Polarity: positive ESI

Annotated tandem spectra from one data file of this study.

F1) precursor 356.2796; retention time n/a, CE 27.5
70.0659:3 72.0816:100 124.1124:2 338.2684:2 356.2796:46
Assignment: C20H38NO4+; most likely C20H37NO4 as [M+H]+. No structure assigned. (p = 0.96).
Annotated peaks: m/z 72.0816 C4H10N+; m/z 356.2796 C20H38NO4+ precursor
Chance of each structure for C20H37NO4 [M+H]+: CN1C(C)(C)CC(OC(=O)CCCCCCCCC(=O)O)CC1(C)C 48%; CN1CCC(OC(=O)CCCCCCCCC(=O)O)C(C)(C)C1(C)C 10%; CN1CC(C)(C)C(OC(=O)CCCCCCCCC(=O)O)CC1(C)C 4%; none of these 38%

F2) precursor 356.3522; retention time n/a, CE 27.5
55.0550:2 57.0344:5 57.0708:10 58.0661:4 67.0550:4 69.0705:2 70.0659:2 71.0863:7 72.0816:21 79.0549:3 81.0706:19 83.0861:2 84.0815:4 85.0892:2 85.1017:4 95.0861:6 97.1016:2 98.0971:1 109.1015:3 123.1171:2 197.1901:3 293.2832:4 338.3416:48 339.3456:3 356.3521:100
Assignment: C22H46NO2+; most likely C22H45NO2 as [M+H]+. No structure assigned. (p = 0.92).
Annotated peaks: m/z 55.0550 C4H7+; m/z 57.0344 C3H5O+; m/z 57.0708 C4H9+; m/z 58.0661 C3H8N+; m/z 67.0550 C5H7+; m/z 69.0705 C5H9+; m/z 71.0863 C5H11+; m/z 72.0816 C4H10N+; m/z 79.0549 C6H7+; m/z 81.0706 C6H9+; m/z 83.0861 C6H11+; m/z 84.0815 C5H10N+; m/z 85.1017 C6H13+; m/z 95.0861 C7H11+; m/z 97.1016 C7H13+; m/z 109.1015 C8H13+; m/z 197.1901 C13H25O+ (C9H21NO lost); m/z 338.3416 C22H44NO+ (H2O lost); m/z 356.3521 C22H46NO2+ precursor

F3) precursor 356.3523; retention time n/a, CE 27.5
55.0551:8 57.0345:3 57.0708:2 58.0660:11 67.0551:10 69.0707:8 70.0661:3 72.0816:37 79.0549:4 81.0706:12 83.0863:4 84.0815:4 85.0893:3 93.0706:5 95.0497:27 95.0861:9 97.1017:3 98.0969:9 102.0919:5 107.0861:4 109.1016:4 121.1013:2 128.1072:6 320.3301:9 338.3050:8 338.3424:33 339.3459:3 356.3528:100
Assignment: C22H46NO2+; most likely C22H45NO2 as [M+H]+. No structure assigned. (p = 0.92).
Annotated peaks: m/z 55.0551 C4H7+; m/z 57.0345 C3H5O+; m/z 57.0708 C4H9+; m/z 58.0660 C3H8N+; m/z 67.0551 C5H7+; m/z 69.0707 C5H9+; m/z 70.0661 C4H8N+; m/z 72.0816 C4H10N+; m/z 79.0549 C6H7+; m/z 81.0706 C6H9+; m/z 83.0863 C6H11+; m/z 84.0815 C5H10N+; m/z 93.0706 C7H9+; m/z 95.0497 C6H7O+; m/z 95.0861 C7H11+; m/z 97.1017 C7H13+; m/z 98.0969 C6H12N+; m/z 102.0919 C5H12NO+; m/z 107.0861 C8H11+; m/z 109.1016 C8H13+; m/z 121.1013 C9H13+; m/z 128.1072 C7H14NO+; m/z 338.3424 C22H44NO+ (H2O lost); m/z 356.3528 C22H46NO2+ precursor

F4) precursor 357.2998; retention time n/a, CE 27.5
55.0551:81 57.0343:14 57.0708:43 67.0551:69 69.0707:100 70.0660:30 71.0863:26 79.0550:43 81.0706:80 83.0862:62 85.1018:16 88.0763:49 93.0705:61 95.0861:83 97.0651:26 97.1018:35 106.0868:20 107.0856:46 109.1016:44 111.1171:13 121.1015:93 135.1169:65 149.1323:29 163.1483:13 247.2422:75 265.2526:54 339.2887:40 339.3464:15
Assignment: [M+H]+ of MG 18:1, C21H40O4; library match, given at the level the spectrum supports.
Annotated peaks: m/z 55.0551 C4H7+; m/z 57.0343 C3H5O+; m/z 57.0708 C4H9+; m/z 67.0551 C5H7+; m/z 69.0707 C5H9+; m/z 71.0863 C5H11+; m/z 79.0550 C6H7+; m/z 81.0706 C6H9+; m/z 83.0862 C6H11+; m/z 85.1018 C6H13+; m/z 93.0705 C7H9+; m/z 95.0861 C7H11+; m/z 97.0651 C6H9O+; m/z 97.1018 C7H13+; m/z 107.0856 C8H11+; m/z 109.1016 C8H13+; m/z 111.1171 C8H15+; m/z 121.1015 C9H13+; m/z 135.1169 C10H15+; m/z 149.1323 C11H17+; m/z 163.1483 C12H19+ (C9H22O4 lost); m/z 247.2422 C18H31+ (C3H10O4 lost); m/z 265.2526 C18H33O+ (C3H8O3 lost)

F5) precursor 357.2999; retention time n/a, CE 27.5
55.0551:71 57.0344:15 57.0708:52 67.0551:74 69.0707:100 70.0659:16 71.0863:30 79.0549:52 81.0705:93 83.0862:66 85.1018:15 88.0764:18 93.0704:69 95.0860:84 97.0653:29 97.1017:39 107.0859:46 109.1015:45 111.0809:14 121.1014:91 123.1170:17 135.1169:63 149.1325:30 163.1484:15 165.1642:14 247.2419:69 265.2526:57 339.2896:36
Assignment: Lipid MG 18:1 (C21H40O4, [M+H]+), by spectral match.
Annotated peaks: m/z 55.0551 C4H7+; m/z 57.0344 C3H5O+; m/z 57.0708 C4H9+; m/z 67.0551 C5H7+; m/z 69.0707 C5H9+; m/z 71.0863 C5H11+; m/z 79.0549 C6H7+; m/z 81.0705 C6H9+; m/z 83.0862 C6H11+; m/z 85.1018 C6H13+; m/z 93.0704 C7H9+; m/z 95.0860 C7H11+; m/z 97.0653 C6H9O+; m/z 97.1017 C7H13+; m/z 107.0859 C8H11+; m/z 109.1015 C8H13+; m/z 111.0809 C7H11O+; m/z 121.1014 C9H13+; m/z 123.1170 C9H15+; m/z 135.1169 C10H15+; m/z 149.1325 C11H17+; m/z 163.1484 C12H19+ (C9H22O4 lost); m/z 165.1642 C12H21+ (C9H20O4 lost); m/z 247.2419 C18H31+ (C3H10O4 lost); m/z 265.2526 C18H33O+ (C3H8O3 lost); m/z 339.2896 C21H39O3+ (H2O lost)

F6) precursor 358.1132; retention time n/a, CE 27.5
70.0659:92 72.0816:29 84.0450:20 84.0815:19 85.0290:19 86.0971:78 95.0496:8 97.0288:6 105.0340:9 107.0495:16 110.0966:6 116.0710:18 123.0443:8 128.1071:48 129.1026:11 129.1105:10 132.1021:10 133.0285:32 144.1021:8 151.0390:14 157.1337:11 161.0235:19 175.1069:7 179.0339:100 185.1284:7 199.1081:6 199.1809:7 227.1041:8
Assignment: The ion is C15H20NO9+. (p = 1.00).
Annotated peaks: m/z 85.0290 C4H5O2+; m/z 95.0496 C6H7O+; m/z 97.0288 C5H5O2+; m/z 105.0340 C7H5O+; m/z 107.0495 C7H7O+; m/z 123.0443 C7H7O2+; m/z 133.0285 C8H5O2+; m/z 151.0390 C8H7O3+; m/z 161.0235 C9H5O3+ (C6H15NO6 lost); m/z 179.0339 C9H7O4+ (C6H13NO5 lost)

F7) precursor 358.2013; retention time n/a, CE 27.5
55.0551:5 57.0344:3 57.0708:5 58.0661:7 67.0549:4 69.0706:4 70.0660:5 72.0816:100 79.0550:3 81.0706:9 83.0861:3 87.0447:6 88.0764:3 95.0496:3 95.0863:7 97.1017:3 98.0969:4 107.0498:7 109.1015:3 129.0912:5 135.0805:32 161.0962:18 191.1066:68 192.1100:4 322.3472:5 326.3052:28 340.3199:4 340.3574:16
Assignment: The ion is C21H28NO4+. Class: Benzene and substituted derivatives. (p = 1.00).
Annotated peaks: m/z 55.0551 C4H7+; m/z 57.0708 C4H9+; m/z 67.0549 C5H7+; m/z 69.0706 C5H9+; m/z 81.0706 C6H9+; m/z 87.0447 C4H7O2+; m/z 95.0863 C7H11+; m/z 107.0498 C7H7O+; m/z 129.0912 C7H13O2+; m/z 135.0805 C9H11O+; m/z 161.0962 C11H13O+ (C10H15NO3 lost); m/z 191.1066 C12H15O2+ (C9H13NO2 lost)

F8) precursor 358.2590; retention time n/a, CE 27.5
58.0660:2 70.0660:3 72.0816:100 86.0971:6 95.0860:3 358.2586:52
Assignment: The ion is C19H36NO5+. (p = 0.98).
Annotated peaks: m/z 72.0816 C4H10N+; m/z 86.0971 C5H12N+; m/z 358.2586 C19H36NO5+ precursor

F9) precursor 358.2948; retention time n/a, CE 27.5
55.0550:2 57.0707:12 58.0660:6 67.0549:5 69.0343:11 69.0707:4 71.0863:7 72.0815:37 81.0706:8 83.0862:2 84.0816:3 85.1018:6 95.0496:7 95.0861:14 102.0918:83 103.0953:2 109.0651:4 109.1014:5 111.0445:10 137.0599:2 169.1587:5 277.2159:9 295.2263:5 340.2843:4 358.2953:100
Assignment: The ion is C20H40NO4+. (p = 0.93).
Annotated peaks: m/z 57.0707 C4H9+; m/z 58.0660 C3H8N+; m/z 67.0549 C5H7+; m/z 69.0343 C4H5O+; m/z 69.0707 C5H9+; m/z 71.0863 C5H11+; m/z 72.0815 C4H10N+; m/z 81.0706 C6H9+; m/z 85.1018 C6H13+; m/z 95.0496 C6H7O+; m/z 95.0861 C7H11+; m/z 102.0918 C5H12NO+; m/z 109.0651 C7H9O+; m/z 109.1014 C8H13+; m/z 111.0445 C6H7O2+; m/z 169.1587 C11H21O+ (C9H19NO3 lost); m/z 277.2159 C18H29O2+ (C2H11NO2 lost); m/z 340.2843 C20H38NO3+ (H2O lost); m/z 358.2953 C20H40NO4+ precursor

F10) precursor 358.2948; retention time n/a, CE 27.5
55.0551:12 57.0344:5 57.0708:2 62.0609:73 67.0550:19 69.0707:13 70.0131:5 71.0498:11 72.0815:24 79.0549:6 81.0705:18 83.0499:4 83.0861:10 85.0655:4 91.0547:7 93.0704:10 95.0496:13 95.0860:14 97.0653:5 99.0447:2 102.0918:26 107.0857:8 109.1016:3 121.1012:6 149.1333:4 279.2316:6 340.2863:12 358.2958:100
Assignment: The ion is C20H40NO4+. (p = 0.98).
Annotated peaks: m/z 55.0551 C4H7+; m/z 57.0344 C3H5O+; m/z 62.0609 C2H8NO+; m/z 67.0550 C5H7+; m/z 69.0707 C5H9+; m/z 71.0498 C4H7O+; m/z 72.0815 C4H10N+; m/z 79.0549 C6H7+; m/z 81.0705 C6H9+; m/z 83.0499 C5H7O+; m/z 83.0861 C6H11+; m/z 85.0655 C5H9O+; m/z 91.0547 C7H7+; m/z 93.0704 C7H9+; m/z 95.0496 C6H7O+; m/z 95.0860 C7H11+; m/z 97.0653 C6H9O+; m/z 102.0918 C5H12NO+; m/z 107.0857 C8H11+; m/z 109.1016 C8H13+; m/z 121.1012 C9H13+; m/z 149.1333 C11H17+; m/z 279.2316 C18H31O2+ (C2H9NO2 lost); m/z 340.2863 C20H38NO3+ (H2O lost); m/z 358.2958 C20H40NO4+ precursor

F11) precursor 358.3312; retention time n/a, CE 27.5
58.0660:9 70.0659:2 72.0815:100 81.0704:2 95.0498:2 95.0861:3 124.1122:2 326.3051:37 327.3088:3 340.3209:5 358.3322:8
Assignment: The ion is C21H44NO3+. (p = 0.99).
Annotated peaks: m/z 58.0660 C3H8N+; m/z 72.0815 C4H10N+; m/z 326.3051 C20H40NO2+ (CH4O lost); m/z 340.3209 C21H42NO2+ (H2O lost); m/z 358.3322 C21H44NO3+ precursor

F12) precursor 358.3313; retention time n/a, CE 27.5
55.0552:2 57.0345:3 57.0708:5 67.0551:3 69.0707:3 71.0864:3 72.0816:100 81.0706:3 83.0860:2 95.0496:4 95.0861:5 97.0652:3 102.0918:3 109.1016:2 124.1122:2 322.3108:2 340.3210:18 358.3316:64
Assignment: The ion is C21H44NO3+. (p = 0.99).
Annotated peaks: m/z 57.0708 C4H9+; m/z 72.0816 C4H10N+; m/z 95.0496 C6H7O+; m/z 95.0861 C7H11+; m/z 340.3210 C21H42NO2+ (H2O lost); m/z 358.3316 C21H44NO3+ precursor

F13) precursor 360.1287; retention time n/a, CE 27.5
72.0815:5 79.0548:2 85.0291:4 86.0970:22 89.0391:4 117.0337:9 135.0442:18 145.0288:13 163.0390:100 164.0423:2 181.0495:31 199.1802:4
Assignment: The ion is C15H22NO9+. (p = 1.00).
Annotated peaks: m/z 117.0337 C8H5O+; m/z 135.0442 C8H7O2+; m/z 145.0288 C9H5O2+; m/z 163.0390 C9H7O3+ (C6H15NO6 lost); m/z 181.0495 C9H9O4+ (C6H13NO5 lost)

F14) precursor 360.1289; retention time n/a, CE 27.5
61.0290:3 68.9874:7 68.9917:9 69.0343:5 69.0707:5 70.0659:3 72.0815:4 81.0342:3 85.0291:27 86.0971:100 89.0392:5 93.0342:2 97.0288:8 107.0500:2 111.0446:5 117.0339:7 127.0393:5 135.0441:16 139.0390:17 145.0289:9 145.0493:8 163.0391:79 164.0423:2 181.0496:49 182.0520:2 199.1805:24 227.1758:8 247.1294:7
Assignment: The ion is C15H22NO9+. (p = 1.00).
Annotated peaks: m/z 69.0343 C4H5O+; m/z 69.0707 C5H9+; m/z 85.0291 C4H5O2+; m/z 89.0392 C7H5+; m/z 97.0288 C5H5O2+; m/z 111.0446 C6H7O2+; m/z 117.0339 C8H5O+; m/z 127.0393 C6H7O3+; m/z 135.0441 C8H7O2+; m/z 139.0390 C7H7O3+; m/z 145.0289 C9H5O2+; m/z 145.0493 C6H9O4+; m/z 163.0391 C9H7O3+ (C6H15NO6 lost); m/z 181.0496 C9H9O4+ (C6H13NO5 lost)

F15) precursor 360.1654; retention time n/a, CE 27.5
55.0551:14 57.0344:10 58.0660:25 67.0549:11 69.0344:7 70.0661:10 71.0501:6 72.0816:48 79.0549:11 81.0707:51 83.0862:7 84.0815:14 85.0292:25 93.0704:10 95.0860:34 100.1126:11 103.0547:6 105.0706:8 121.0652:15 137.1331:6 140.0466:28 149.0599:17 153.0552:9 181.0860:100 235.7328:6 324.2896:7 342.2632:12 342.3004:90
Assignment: The ion is C16H26NO8+. (p = 0.99).
Annotated peaks: m/z 55.0551 C4H7+; m/z 57.0344 C3H5O+; m/z 67.0549 C5H7+; m/z 69.0344 C4H5O+; m/z 71.0501 C4H7O+; m/z 79.0549 C6H7+; m/z 81.0707 C6H9+; m/z 83.0862 C6H11+; m/z 85.0292 C4H5O2+; m/z 93.0704 C7H9+; m/z 95.0860 C7H11+; m/z 103.0547 C8H7+; m/z 105.0706 C8H9+; m/z 121.0652 C8H9O+; m/z 137.1331 C10H17+; m/z 140.0466 C7H8O3+•; m/z 149.0599 C9H9O2+; m/z 153.0552 C8H9O3+; m/z 181.0860 C10H13O3+ (C6H13NO5 lost)

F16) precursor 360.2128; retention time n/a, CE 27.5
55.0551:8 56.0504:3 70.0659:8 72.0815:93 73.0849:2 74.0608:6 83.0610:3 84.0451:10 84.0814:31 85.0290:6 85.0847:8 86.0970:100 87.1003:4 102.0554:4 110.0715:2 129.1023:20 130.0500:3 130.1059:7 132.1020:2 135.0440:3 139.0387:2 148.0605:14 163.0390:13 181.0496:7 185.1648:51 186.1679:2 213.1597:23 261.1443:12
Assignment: C16H30N3O6+; most likely C16H29N3O6 as [M+H]+. No structure assigned. (p = 0.96).
Annotated peaks: m/z 55.0551 C4H7+; m/z 70.0659 C4H8N+; m/z 72.0815 C4H10N+; m/z 74.0608 C3H8NO+; m/z 84.0451 C4H6NO+; m/z 84.0814 C5H10N+; m/z 85.0290 C4H5O2+; m/z 86.0970 C5H12N+; m/z 129.1023 C6H13N2O+; m/z 148.0605 C5H10NO4+; m/z 163.0390 C9H7O3+ (C7H23N3O3 lost); m/z 181.0496 C9H9O4+ (C7H21N3O2 lost); m/z 185.1648 C10H21N2O+ (C6H9NO5 lost); m/z 213.1597 C11H21N2O2+ (C5H9NO4 lost); m/z 261.1443 C11H21N2O5+ (C5H9NO lost)
Chance of each structure for C16H29N3O6 [M+H]+: Leu-Val-Glu, CC(C)CC(N)C(=O)NC(C(=O)NC(CCC(=O)O)C(=O)O)C(C)C 8%; Val-Leu-Glu, CC(C)CC(NC(=O)C(N)C(C)C)C(=O)NC(CCC(=O)O)C(=O)O 6%; none of these 86%

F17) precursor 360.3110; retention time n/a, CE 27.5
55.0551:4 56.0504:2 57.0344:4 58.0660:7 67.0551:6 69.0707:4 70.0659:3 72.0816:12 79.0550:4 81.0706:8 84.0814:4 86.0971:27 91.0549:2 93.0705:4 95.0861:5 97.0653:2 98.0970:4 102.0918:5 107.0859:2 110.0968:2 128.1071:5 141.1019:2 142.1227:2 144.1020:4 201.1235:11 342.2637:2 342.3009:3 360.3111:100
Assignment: The ion is C20H42NO4+. (p = 0.98).
Annotated peaks: m/z 55.0551 C4H7+; m/z 56.0504 C3H6N+; m/z 57.0344 C3H5O+; m/z 58.0660 C3H8N+; m/z 67.0551 C5H7+; m/z 69.0707 C5H9+; m/z 70.0659 C4H8N+; m/z 72.0816 C4H10N+; m/z 79.0550 C6H7+; m/z 81.0706 C6H9+; m/z 84.0814 C5H10N+; m/z 86.0971 C5H12N+; m/z 91.0549 C7H7+; m/z 93.0705 C7H9+; m/z 95.0861 C7H11+; m/z 97.0653 C6H9O+; m/z 98.0970 C6H12N+; m/z 102.0918 C5H12NO+; m/z 107.0859 C8H11+; m/z 110.0968 C7H12N+; m/z 128.1071 C7H14NO+; m/z 142.1227 C8H16NO+; m/z 144.1020 C7H14NO2+; m/z 342.3009 C20H40NO3+ (H2O lost); m/z 360.3111 C20H42NO4+ precursor

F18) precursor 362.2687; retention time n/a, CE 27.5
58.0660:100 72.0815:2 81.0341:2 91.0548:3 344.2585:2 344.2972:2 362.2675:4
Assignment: The ion is C22H36NO3+. (p = 0.99).
Annotated peaks: m/z 58.0660 C3H8N+; m/z 362.2675 C22H36NO3+ precursor

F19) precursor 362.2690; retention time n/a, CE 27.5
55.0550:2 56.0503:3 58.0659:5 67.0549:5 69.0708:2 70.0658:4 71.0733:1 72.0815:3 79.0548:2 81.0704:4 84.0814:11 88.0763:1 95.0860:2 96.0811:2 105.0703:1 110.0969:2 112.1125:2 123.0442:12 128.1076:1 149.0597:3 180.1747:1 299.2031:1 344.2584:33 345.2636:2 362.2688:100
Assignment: The ion is C22H36NO3+. (p = 0.99).
Annotated peaks: m/z 55.0550 C4H7+; m/z 56.0503 C3H6N+; m/z 58.0659 C3H8N+; m/z 67.0549 C5H7+; m/z 69.0708 C5H9+; m/z 70.0658 C4H8N+; m/z 72.0815 C4H10N+; m/z 79.0548 C6H7+; m/z 81.0704 C6H9+; m/z 84.0814 C5H10N+; m/z 88.0763 C4H10NO+; m/z 95.0860 C7H11+; m/z 96.0811 C6H10N+; m/z 105.0703 C8H9+; m/z 110.0969 C7H12N+; m/z 112.1125 C7H14N+; m/z 123.0442 C7H7O2+; m/z 128.1076 C7H14NO+; m/z 149.0597 C9H9O2+; m/z 344.2584 C22H34NO2+ (H2O lost); m/z 362.2688 C22H36NO3+ precursor

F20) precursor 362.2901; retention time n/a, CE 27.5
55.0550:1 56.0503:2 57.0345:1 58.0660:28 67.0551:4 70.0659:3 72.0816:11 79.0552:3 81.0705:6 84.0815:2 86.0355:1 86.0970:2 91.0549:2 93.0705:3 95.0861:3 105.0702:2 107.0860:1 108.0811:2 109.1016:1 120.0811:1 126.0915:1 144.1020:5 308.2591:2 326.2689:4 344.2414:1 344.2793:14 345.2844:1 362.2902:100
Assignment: C19H40NO5+; most likely C19H39NO5 as [M+H]+. No structure assigned. (p = 0.95).
Annotated peaks: m/z 55.0550 C4H7+; m/z 56.0503 C3H6N+; m/z 58.0660 C3H8N+; m/z 67.0551 C5H7+; m/z 70.0659 C4H8N+; m/z 72.0816 C4H10N+; m/z 79.0552 C6H7+; m/z 81.0705 C6H9+; m/z 84.0815 C5H10N+; m/z 86.0970 C5H12N+; m/z 91.0549 C7H7+; m/z 93.0705 C7H9+; m/z 95.0861 C7H11+; m/z 105.0702 C8H9+; m/z 107.0860 C8H11+; m/z 108.0811 C7H10N+; m/z 120.0811 C8H10N+; m/z 126.0915 C7H12NO+; m/z 144.1020 C7H14NO2+; m/z 308.2591 C19H34NO2+ (3 H2O lost); m/z 326.2689 C19H36NO3+ (2 H2O lost); m/z 344.2793 C19H38NO4+ (H2O lost); m/z 362.2902 C19H40NO5+ precursor
